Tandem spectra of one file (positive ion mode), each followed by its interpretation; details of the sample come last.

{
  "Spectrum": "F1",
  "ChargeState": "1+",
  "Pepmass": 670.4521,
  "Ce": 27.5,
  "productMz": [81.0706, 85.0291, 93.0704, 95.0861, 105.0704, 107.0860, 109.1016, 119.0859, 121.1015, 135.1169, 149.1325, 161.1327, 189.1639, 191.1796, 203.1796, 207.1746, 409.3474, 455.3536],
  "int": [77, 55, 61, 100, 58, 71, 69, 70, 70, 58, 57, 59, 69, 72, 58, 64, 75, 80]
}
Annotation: Likely formula C36H60O10 ([M+NH4]+, ion C36H64NO10+).
Peaks: m/z 81.0706 C6H9+; m/z 85.0291 C4H5O2+; m/z 93.0704 C7H9+; m/z 95.0861 C7H11+; m/z 105.0704 C8H9+; m/z 107.0860 C8H11+; m/z 109.1016 C8H13+; m/z 119.0859 C9H11+; m/z 121.1015 C9H13+; m/z 135.1169 C10H15+; m/z 149.1325 C11H17+; m/z 161.1327 C12H17+; m/z 189.1639 C14H21+; m/z 191.1796 C14H23+; m/z 203.1796 C15H23+; m/z 207.1746 C14H23O+

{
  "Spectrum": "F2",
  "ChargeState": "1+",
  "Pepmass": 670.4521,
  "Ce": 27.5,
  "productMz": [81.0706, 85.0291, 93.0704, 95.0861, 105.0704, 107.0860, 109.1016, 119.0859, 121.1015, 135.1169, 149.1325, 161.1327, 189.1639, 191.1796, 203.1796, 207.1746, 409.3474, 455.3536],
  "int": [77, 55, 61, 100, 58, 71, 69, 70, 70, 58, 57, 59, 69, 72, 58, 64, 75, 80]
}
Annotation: Likely formula C36H60O10 ([M+NH4]+, ion C36H64NO10+). Class: Prenol lipids.
Peaks: m/z 81.0706 C6H9+; m/z 85.0291 C4H5O2+; m/z 93.0704 C7H9+; m/z 95.0861 C7H11+; m/z 105.0704 C8H9+; m/z 107.0860 C8H11+; m/z 109.1016 C8H13+; m/z 119.0859 C9H11+; m/z 121.1015 C9H13+; m/z 135.1169 C10H15+; m/z 149.1325 C11H17+; m/z 161.1327 C12H17+; m/z 189.1639 C14H21+; m/z 191.1796 C14H23+; m/z 203.1796 C15H23+; m/z 207.1746 C14H23O+

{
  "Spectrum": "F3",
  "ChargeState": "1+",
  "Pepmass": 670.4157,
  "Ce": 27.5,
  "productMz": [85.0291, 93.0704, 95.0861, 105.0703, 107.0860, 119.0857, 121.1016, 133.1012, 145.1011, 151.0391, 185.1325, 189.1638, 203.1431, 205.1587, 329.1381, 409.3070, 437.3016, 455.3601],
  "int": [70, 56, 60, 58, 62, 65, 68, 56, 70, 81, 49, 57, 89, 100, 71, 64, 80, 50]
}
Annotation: Composition C35H60NO11+; not identified further. Class: Prenol lipids.
Peaks: m/z 85.0291 C4H5O2+; m/z 93.0704 C7H9+; m/z 95.0861 C7H11+; m/z 105.0703 C8H9+; m/z 107.0860 C8H11+; m/z 119.0857 C9H11+; m/z 121.1016 C9H13+; m/z 133.1012 C10H13+; m/z 145.1011 C11H13+; m/z 151.0391 C8H7O3+; m/z 185.1325 C14H17+; m/z 189.1638 C14H21+; m/z 203.1431 C14H19O+; m/z 205.1587 C14H21O+; m/z 329.1381 C19H21O5+

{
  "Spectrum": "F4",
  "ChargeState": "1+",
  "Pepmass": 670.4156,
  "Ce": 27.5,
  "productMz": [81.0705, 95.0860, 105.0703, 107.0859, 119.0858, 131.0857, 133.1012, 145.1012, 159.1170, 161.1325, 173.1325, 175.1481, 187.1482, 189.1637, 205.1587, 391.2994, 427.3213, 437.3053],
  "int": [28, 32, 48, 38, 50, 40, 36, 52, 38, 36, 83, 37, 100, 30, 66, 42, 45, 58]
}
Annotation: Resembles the [M+NH4]+ spectrum of Ilexhainanoside D (CC1(C)CCC2(C(=O)OC3OC(CO)C(O)C(O)C3O)CCC3(C)C(=CCC4C5(C)CCC(O)C(C)(C(=O)O)C5CCC43C)C2C1O, m/z 682.4161); the precursor differs by -C. Ion C35H60NO11+, neutral C35H56O11. The formula is firmer than the structure.
Peaks: m/z 81.0705 C6H9+; m/z 95.0860 C7H11+; m/z 105.0703 C8H9+; m/z 107.0859 C8H11+; m/z 119.0858 C9H11+; m/z 131.0857 C10H11+; m/z 133.1012 C10H13+; m/z 145.1012 C11H13+; m/z 159.1170 C12H15+; m/z 161.1325 C12H17+; m/z 173.1325 C13H17+; m/z 175.1481 C13H19+; m/z 187.1482 C14H19+; m/z 189.1637 C14H21+; m/z 205.1587 C14H21O+

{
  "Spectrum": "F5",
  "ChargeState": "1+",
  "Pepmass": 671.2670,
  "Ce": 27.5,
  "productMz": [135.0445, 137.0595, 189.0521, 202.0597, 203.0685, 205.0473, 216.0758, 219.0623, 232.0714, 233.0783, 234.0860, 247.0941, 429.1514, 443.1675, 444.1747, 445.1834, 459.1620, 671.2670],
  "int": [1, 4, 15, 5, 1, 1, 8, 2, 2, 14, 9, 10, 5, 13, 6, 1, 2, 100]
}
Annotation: Likely formula C33H44O13 ([M+Na]+, ion C33H44NaO13+).
Peaks: m/z 135.0445 C8H7O2+; m/z 137.0595 C8H9O2+; m/z 189.0521 C9H10NaO3+; m/z 202.0597 C10H11NaO3+•; m/z 203.0685 C10H12NaO3+; m/z 205.0473 C9H10NaO4+; m/z 216.0758 C11H13NaO3+•; m/z 219.0623 C10H12NaO4+; m/z 232.0714 C11H13NaO4+•; m/z 233.0783 C11H14NaO4+; m/z 234.0860 C11H15NaO4+•; m/z 247.0941 C12H16NaO4+; m/z 429.1514 C21H26NaO8+; m/z 443.1675 C22H28NaO8+; m/z 444.1747 C22H29NaO8+•; m/z 445.1834 C22H30NaO8+; m/z 459.1620 C22H28NaO9+; m/z 671.2670 precursor

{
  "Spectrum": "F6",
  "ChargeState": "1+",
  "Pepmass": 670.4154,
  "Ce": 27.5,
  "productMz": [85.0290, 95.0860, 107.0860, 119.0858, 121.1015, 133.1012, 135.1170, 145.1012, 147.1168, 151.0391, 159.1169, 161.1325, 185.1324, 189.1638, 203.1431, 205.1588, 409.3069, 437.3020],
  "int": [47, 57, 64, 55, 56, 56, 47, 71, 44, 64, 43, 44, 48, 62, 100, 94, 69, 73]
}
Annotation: Composition C35H60NO11+; not identified further. Class: Prenol lipids.
Peaks: m/z 85.0290 C4H5O2+; m/z 95.0860 C7H11+; m/z 107.0860 C8H11+; m/z 119.0858 C9H11+; m/z 121.1015 C9H13+; m/z 133.1012 C10H13+; m/z 135.1170 C10H15+; m/z 145.1012 C11H13+; m/z 147.1168 C11H15+; m/z 151.0391 C8H7O3+; m/z 159.1169 C12H15+; m/z 161.1325 C12H17+; m/z 185.1324 C14H17+; m/z 189.1638 C14H21+; m/z 203.1431 C14H19O+; m/z 205.1588 C14H21O+

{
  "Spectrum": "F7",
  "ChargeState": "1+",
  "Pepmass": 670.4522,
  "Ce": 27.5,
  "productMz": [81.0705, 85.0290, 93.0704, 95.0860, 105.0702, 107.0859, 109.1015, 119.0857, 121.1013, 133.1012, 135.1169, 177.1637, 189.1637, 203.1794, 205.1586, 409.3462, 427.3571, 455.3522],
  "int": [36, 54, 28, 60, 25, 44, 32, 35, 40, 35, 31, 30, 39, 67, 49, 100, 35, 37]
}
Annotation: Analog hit: Rosamultin | CC1CCC2(C(=O)OC3OC(CO)C(O)C(O)C3O)CCC3(C)C(=CCC4C5(C)CC(O)C(O)C(C)(C)C5CCC43C)C2C1(C)O | [M+NH4]+ | delta +2.0157 | +H2. Ion C36H64NO10+, neutral C36H60O10. The link is tentative.
Peaks: m/z 81.0705 C6H9+; m/z 85.0290 C4H5O2+; m/z 93.0704 C7H9+; m/z 95.0860 C7H11+; m/z 105.0702 C8H9+; m/z 107.0859 C8H11+; m/z 109.1015 C8H13+; m/z 119.0857 C9H11+; m/z 121.1013 C9H13+; m/z 133.1012 C10H13+; m/z 135.1169 C10H15+; m/z 177.1637 C13H21+; m/z 189.1637 C14H21+; m/z 203.1794 C15H23+; m/z 205.1586 C14H21O+; m/z 427.3571 C29H47O2+

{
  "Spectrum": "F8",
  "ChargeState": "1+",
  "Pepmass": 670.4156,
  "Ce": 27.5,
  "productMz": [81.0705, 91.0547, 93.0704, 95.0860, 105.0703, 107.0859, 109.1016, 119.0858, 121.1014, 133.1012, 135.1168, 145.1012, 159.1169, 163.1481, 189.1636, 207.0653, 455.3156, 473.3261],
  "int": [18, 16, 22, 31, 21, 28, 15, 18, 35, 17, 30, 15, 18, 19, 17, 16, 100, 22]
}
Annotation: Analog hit: Pedunculoside | CC1CCC2(C(=O)OC3OC(CO)C(O)C(O)C3O)CCC3(C)C(=CCC4C5(C)CCC(O)C(C)(CO)C5CCC43C)C2C1(C)O | [M+NH4]+ | delta +1.9793 | +O -CH2. Ion C35H60NO11+, neutral C35H56O11. Treat the relationship as a lead only.
Peaks: m/z 81.0705 C6H9+; m/z 91.0547 C7H7+; m/z 93.0704 C7H9+; m/z 95.0860 C7H11+; m/z 105.0703 C8H9+; m/z 107.0859 C8H11+; m/z 109.1016 C8H13+; m/z 119.0858 C9H11+; m/z 121.1014 C9H13+; m/z 133.1012 C10H13+; m/z 135.1168 C10H15+; m/z 145.1012 C11H13+; m/z 159.1169 C12H15+; m/z 189.1636 C14H21+; m/z 473.3261 C29H45O5+

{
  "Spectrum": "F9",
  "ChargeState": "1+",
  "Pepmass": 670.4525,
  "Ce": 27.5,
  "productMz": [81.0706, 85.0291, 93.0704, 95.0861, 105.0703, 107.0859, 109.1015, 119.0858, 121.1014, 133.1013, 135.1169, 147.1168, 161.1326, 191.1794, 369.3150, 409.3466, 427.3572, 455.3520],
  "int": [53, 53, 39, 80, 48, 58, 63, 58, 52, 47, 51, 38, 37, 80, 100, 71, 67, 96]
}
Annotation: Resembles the [M+NH4]+ spectrum of Pedunculoside (CC1CCC2(C(=O)OC3OC(CO)C(O)C(O)C3O)CCC3(C)C(=CCC4C5(C)CCC(O)C(C)(CO)C5CCC43C)C2C1(C)O, m/z 668.4368); the precursor differs by +H2. So [M+NH4]+ of C36H60O10. The link is tentative.
Peaks: m/z 81.0706 C6H9+; m/z 85.0291 C4H5O2+; m/z 93.0704 C7H9+; m/z 95.0861 C7H11+; m/z 105.0703 C8H9+; m/z 107.0859 C8H11+; m/z 109.1015 C8H13+; m/z 119.0858 C9H11+; m/z 121.1014 C9H13+; m/z 133.1013 C10H13+; m/z 135.1169 C10H15+; m/z 147.1168 C11H15+; m/z 161.1326 C12H17+; m/z 191.1794 C14H23+; m/z 369.3150 C26H41O+; m/z 427.3572 C29H47O2+

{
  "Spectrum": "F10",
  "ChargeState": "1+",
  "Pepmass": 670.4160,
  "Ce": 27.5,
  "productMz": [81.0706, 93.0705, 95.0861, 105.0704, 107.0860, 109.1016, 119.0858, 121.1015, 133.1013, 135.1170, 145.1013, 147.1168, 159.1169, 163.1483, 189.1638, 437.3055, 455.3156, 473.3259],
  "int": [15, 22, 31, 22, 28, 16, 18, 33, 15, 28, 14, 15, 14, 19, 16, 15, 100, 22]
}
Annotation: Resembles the [M+NH4]+ spectrum of Pedunculoside (CC1CCC2(C(=O)OC3OC(CO)C(O)C(O)C3O)CCC3(C)C(=CCC4C5(C)CCC(O)C(C)(CO)C5CCC43C)C2C1(C)O, m/z 668.4368); the precursor differs by +O -CH2. Ion C35H60NO11+, neutral C35H56O11. Treat the relationship as a lead only.
Peaks: m/z 81.0706 C6H9+; m/z 93.0705 C7H9+; m/z 95.0861 C7H11+; m/z 105.0704 C8H9+; m/z 107.0860 C8H11+; m/z 109.1016 C8H13+; m/z 119.0858 C9H11+; m/z 121.1015 C9H13+; m/z 133.1013 C10H13+; m/z 135.1170 C10H15+; m/z 145.1013 C11H13+; m/z 147.1168 C11H15+; m/z 159.1169 C12H15+; m/z 189.1638 C14H21+; m/z 473.3259 C29H45O5+

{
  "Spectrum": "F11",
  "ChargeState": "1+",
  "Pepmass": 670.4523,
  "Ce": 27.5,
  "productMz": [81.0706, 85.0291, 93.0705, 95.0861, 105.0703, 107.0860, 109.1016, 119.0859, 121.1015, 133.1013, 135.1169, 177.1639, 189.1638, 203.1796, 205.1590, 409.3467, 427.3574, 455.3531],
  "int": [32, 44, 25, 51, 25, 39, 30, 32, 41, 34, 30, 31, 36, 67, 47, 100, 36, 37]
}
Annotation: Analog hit: Rosamultin | CC1CCC2(C(=O)OC3OC(CO)C(O)C(O)C3O)CCC3(C)C(=CCC4C5(C)CC(O)C(O)C(C)(C)C5CCC43C)C2C1(C)O | [M+NH4]+ | delta +2.0157 | +H2. So [M+NH4]+ of C36H60O10. The link is tentative.
Peaks: m/z 81.0706 C6H9+; m/z 85.0291 C4H5O2+; m/z 93.0705 C7H9+; m/z 95.0861 C7H11+; m/z 105.0703 C8H9+; m/z 107.0860 C8H11+; m/z 109.1016 C8H13+; m/z 119.0859 C9H11+; m/z 121.1015 C9H13+; m/z 133.1013 C10H13+; m/z 135.1169 C10H15+; m/z 177.1639 C13H21+; m/z 189.1638 C14H21+; m/z 203.1796 C15H23+; m/z 205.1590 C14H21O+; m/z 427.3574 C29H47O2+

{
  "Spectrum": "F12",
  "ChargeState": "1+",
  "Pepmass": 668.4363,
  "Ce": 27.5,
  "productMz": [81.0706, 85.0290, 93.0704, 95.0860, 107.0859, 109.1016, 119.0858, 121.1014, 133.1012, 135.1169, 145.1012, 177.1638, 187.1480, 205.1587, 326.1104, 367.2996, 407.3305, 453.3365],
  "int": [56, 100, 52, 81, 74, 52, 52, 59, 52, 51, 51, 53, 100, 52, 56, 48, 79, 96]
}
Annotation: Composition C36H62NO10+; not identified further. Class: Prenol lipids.
Peaks: m/z 81.0706 C6H9+; m/z 85.0290 C4H5O2+; m/z 93.0704 C7H9+; m/z 95.0860 C7H11+; m/z 107.0859 C8H11+; m/z 109.1016 C8H13+; m/z 119.0858 C9H11+; m/z 121.1014 C9H13+; m/z 133.1012 C10H13+; m/z 135.1169 C10H15+; m/z 145.1012 C11H13+; m/z 177.1638 C13H21+; m/z 187.1480 C14H19+; m/z 205.1587 C14H21O+; m/z 367.2996 C26H39O+

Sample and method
Species named by the depositors: Callistemon rigidus
MS platform: Q Exactive
Study: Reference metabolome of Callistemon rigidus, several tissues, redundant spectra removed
